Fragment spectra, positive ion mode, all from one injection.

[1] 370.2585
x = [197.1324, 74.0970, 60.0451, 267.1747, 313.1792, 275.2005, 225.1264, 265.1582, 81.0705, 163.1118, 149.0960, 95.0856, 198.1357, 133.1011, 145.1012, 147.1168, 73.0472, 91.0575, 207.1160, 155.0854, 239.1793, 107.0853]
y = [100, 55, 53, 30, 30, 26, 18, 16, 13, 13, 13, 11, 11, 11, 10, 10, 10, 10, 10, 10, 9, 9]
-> The ion is C20H36NO5+. RT 6.3 min.
Peak assignments: 275.2005: C18H27O2+ (loss of C2H9NO3); 267.1747: C19H23O+; 239.1793: C18H23+; 197.1324: C15H17+; 163.1118: C11H15O+; 155.0854: C12H11+; 107.0853: C8H11+; 95.0856: C7H11+; 81.0705: C6H9+

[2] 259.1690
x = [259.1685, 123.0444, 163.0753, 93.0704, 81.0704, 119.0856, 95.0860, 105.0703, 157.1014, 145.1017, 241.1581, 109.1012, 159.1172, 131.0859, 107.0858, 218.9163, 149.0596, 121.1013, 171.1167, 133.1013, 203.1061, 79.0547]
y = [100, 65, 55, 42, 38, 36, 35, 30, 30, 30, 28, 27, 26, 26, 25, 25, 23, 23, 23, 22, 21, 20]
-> The ion is C17H23O2+. RT 6.3 min.
Peak assignments: 259.1685: C17H23O2+ (precursor); 241.1581: C17H21O+ (loss of H2O); 203.1061: C13H15O2+ (loss of C4H8); 163.0753: C10H11O2+ (loss of C7H12); 157.1014: C12H13+; 149.0596: C9H9O2+; 123.0444: C7H7O2+; 119.0856: C9H11+; 109.1012: C8H13+; 107.0858: C8H11+; 105.0703: C8H9+; 95.0860: C7H11+; 93.0704: C7H9+; 81.0704: C6H9+; 79.0547: C6H7+

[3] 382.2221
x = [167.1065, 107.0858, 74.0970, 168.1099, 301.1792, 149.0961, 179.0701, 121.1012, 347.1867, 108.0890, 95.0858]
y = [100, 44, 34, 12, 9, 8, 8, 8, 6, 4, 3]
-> The ion is C20H32NO6+. RT 6.3 min.
Peak assignments: 301.1792: C19H25O3+ (loss of CH7NO3); 179.0701: C10H11O3+; 167.1065: C10H15O2+; 107.0858: C8H11+

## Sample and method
Source given for the study: environmental samples
Instrument: Q Exactive HF
Preparation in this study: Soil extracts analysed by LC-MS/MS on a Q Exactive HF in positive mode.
Method: positive mode LC-MS/MS, Q Exactive HF
Setting: forest
Material: forest soil
Title: Tuebingen Forest Soil Meta-Metabolome
